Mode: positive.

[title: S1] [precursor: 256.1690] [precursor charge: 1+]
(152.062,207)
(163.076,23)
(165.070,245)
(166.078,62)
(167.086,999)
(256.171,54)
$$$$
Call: Composition C17H22NO+; not identified further. Class: Benzene and substituted derivatives. Retention time: 39 s.
Peaks:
  m/z 152.062 C12H8+•
  m/z 167.086 C13H11+
  m/z 256.171 precursor

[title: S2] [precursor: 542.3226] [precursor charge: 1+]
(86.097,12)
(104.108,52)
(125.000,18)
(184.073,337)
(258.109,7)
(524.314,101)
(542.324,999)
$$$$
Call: [M+H]+ of LPC 20:5, C28H48NO7P (rule-based lipid annotation). Retention time: 57 s.
Peaks:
  m/z 104.108 C5H14NO+
  m/z 125.000 C2H6O4P+
  m/z 184.073 C5H15NO4P+
  m/z 524.314 C28H47NO6P+
  m/z 542.324 precursor

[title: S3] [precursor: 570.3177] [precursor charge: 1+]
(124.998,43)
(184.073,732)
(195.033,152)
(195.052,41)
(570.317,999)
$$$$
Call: Composition C29H49NO8P+; not identified further. Class: Glycerophospholipids. Retention time: 62 s.
Peaks:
  m/z 184.073 C5H15NO4P+
  m/z 570.317 precursor

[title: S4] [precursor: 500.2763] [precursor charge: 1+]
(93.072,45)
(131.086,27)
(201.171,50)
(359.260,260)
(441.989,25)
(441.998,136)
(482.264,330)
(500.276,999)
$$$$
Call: lysophosphatidylethanolamine; LPE 20:5; C25H42NO7P; [M+H]+. Retention time: 64 s.
Peaks:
  m/z 131.086 C10H11+
  m/z 359.260 C23H35O3+
  m/z 500.276 precursor

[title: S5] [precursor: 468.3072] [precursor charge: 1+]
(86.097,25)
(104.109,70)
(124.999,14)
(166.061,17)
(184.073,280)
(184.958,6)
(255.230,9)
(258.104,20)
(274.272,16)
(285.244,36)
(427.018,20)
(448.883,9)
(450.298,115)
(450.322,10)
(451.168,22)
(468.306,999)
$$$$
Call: LPC 14:0, C22H46NO7P, [M+H]+ (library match). Retention time: 66 s.
Peaks:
  m/z 86.097 C5H12N+
  m/z 184.073 C5H15NO4P+
  m/z 285.244 C17H33O3+
  m/z 450.298 C22H45NO6P+
  m/z 468.306 precursor

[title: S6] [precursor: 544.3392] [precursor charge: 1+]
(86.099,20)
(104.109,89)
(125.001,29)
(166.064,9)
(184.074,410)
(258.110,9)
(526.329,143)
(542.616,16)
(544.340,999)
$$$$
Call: Ion C28H51NO7P+, likely [M+H]+ of C28H50NO7P; structure open. Retention time: 78 s.
Peaks:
  m/z 125.001 C2H6O4P+
  m/z 184.074 C5H15NO4P+
  m/z 526.329 C28H49NO6P+
  m/z 544.340 precursor

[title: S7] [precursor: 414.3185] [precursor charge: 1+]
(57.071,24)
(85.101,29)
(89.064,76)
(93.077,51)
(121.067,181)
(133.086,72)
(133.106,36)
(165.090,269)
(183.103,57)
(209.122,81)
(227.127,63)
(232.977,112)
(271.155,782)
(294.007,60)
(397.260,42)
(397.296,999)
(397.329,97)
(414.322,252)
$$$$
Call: Ion C23H44NO5+, likely [M+NH4]+ of C23H40O5; structure open. Retention time: 93 s.
Possible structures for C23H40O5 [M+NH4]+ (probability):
  CCCCCCC(C)(C)c1ccc(OCCOCCOCCOCCO)cc1, p=0.30
  not listed, p=0.70
Peaks:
  m/z 165.090 C10H13O2+
  m/z 227.127 C12H19O4+
  m/z 271.155 C14H23O5+
  m/z 397.296 C23H41O5+
  m/z 414.322 precursor

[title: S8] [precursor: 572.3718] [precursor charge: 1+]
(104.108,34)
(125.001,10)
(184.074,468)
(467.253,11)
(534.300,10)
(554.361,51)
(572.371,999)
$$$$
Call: LPC 22:4, C30H54NO7P, [M+H]+; lysophosphatidylcholine by its class-specific fragments. The chain is known only by its carbons and double bonds. Retention time: 101 s.
Peaks:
  m/z 184.074 C5H15NO4P+
  m/z 554.361 C30H53NO6P+
  m/z 572.371 precursor

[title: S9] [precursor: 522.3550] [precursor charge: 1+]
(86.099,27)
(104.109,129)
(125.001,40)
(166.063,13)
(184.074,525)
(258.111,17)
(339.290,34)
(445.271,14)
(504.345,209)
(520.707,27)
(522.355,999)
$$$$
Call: Composition C26H53NO7P+; not identified further. Class: Glycerophospholipids. Retention time: 104 s.
Peaks:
  m/z 125.001 C2H6O4P+
  m/z 184.074 C5H15NO4P+
  m/z 339.290 C21H39O3+
  m/z 504.345 C26H51NO6P+
  m/z 522.355 precursor

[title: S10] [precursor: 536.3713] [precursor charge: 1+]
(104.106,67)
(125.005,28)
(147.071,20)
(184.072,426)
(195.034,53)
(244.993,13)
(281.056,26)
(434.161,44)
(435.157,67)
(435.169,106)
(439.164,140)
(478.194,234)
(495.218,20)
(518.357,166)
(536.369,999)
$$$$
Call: LPC 19:1, C27H54NO7P, [M+H]+; lysophosphatidylcholine by its class-specific fragments. Retention time: 128 s.
Peaks:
  m/z 104.106 C5H14NO+
  m/z 184.072 C9H12O4+•
  m/z 536.369 precursor

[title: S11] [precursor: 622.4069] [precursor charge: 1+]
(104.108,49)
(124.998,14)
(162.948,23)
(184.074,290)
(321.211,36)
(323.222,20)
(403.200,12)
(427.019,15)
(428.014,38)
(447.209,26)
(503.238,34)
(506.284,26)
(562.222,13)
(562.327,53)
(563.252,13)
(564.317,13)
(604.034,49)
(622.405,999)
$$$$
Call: Composition C31H61NO9P+; not identified further. Class: Glycerophospholipids. Retention time: 149 s.
Peaks:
  m/z 184.074 C5H15NO4P+
  m/z 323.222 C19H31O4+
  m/z 562.327 C28H51O9P+•
  m/z 622.405 precursor

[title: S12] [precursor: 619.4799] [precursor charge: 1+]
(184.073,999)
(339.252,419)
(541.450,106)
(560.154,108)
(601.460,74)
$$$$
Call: Level 3: SM 28:1;O2 | C33H67N2O6P | [M+H]+. Sum composition; the individual chains are not resolved. Retention time: 215 s.
Peaks:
  m/z 184.073 C5H15NO4P+

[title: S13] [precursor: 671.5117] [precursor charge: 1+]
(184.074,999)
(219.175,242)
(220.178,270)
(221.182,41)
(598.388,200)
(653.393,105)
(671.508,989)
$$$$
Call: [M+H]+ of SM 32:3;O2, C37H71N2O6P (rule-based lipid annotation). Sum composition; the individual chains are not resolved. Retention time: 242 s.
Peaks:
  m/z 184.074 C5H15NO4P+
  m/z 219.175 C15H23O+
  m/z 671.508 precursor

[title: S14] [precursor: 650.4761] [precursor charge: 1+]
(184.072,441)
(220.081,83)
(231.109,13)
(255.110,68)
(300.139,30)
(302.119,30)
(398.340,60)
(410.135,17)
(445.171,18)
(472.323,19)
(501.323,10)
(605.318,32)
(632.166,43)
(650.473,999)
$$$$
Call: Fragments are those of a phosphatidylcholine. Mass fits PC 26:0, C34H68NO8P, as [M+H]+. Retention time: 270 s.
Peaks:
  m/z 184.072 C9H12O4+•
  m/z 255.110 C12H17NO5+•
  m/z 650.473 precursor

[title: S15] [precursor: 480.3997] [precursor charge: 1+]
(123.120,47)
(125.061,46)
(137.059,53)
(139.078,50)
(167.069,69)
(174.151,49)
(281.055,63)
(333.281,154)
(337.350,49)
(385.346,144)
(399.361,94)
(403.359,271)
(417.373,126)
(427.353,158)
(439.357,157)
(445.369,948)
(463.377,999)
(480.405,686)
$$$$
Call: Ion C29H54NO4+, likely [M+NH4]+ of C29H50O4; structure open. Retention time: 295 s.
Possible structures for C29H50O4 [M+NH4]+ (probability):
  CC1=C(CCC(C)(O)CCCC(C)CCCC(C)CCCC(C)C)C(=O)C2(C)OC2(C)C1=O, p=0.16
  Alpha-Tocospiro A, CC(=O)C1(O)C(C)=C(C)C(=O)C12CCC(C)(CCCC(C)CCCC(C)CCCC(C)C)O2, p=0.15
  CC1=C(C)C(=O)C2(CCC(C)(O)CCCC(C)CCCC(C)CCCC(C)C)OC2(C)C1=O, p=0.10
  CC1=C2CCC(C)(CCCC(C)CCCC(C)CCCC(C)C)OC23OC3(C)C(C)(O)C1=O, p=0.07
  CC(=O)C12OC(C)(CCCC(C)CCCC(C)CCCC(C)C)CCC1(O)C(=O)C(C)=C2C, p=0.05
  not listed, p=0.47
Peaks:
  m/z 333.281 C22H37O2+
  m/z 385.346 C27H45O+
  m/z 399.361 C28H47O+
  m/z 403.359 C27H47O2+
  m/z 417.373 C28H49O2+
  m/z 445.369 C29H49O3+
  m/z 463.377 C29H51O4+
  m/z 480.405 precursor

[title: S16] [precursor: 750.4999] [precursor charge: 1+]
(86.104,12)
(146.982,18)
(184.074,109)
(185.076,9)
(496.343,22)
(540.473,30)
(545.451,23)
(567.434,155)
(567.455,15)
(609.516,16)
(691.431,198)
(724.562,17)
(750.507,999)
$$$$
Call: Ion C40H74NNaO8P+, likely [M+Na]+ of C40H74NO8P; structure open. Retention time: 312 s.
Peaks:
  m/z 146.982 C2H5NaO4P+
  m/z 540.473 C34H63NNaO2+
  m/z 691.431 C37H65NaO8P+
  m/z 750.507 precursor

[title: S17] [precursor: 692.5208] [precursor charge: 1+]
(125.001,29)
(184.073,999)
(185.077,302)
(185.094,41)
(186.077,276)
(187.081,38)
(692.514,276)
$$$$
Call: [M+H]+ of PC 29:0, C37H74NO8P (rule-based lipid annotation). Retention time: 327 s.
Peaks:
  m/z 184.073 C5H15NO4P+
  m/z 185.094 C6H18O4P+

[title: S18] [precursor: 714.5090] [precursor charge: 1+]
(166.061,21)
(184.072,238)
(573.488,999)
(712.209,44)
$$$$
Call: Composition C39H73NO8P+; not identified further. Class: Glycerophospholipids. Retention time: 351 s.
Peaks:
  m/z 184.072 C9H12O4+•
  m/z 573.488 C37H65O4+

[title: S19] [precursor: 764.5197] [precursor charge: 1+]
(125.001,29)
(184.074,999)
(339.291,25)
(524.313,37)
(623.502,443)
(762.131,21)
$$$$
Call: Level 4: C43H75NO8P+. Retention time: 363 s.
Peaks:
  m/z 184.074 C5H15NO4P+

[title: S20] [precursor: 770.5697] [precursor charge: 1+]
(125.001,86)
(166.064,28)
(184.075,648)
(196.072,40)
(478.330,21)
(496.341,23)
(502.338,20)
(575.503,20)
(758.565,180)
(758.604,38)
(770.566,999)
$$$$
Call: The ion is best explained as C43H81NO8P+. Retention time: 370 s.
Peaks:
  m/z 166.064 C5H13NO3P+
  m/z 770.566 precursor

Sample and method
Species: Homo sapiens
Study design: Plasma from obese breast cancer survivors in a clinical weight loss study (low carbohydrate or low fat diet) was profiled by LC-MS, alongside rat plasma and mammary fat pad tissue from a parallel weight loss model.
Method: QTOF positive mode
Material: plasma
Title: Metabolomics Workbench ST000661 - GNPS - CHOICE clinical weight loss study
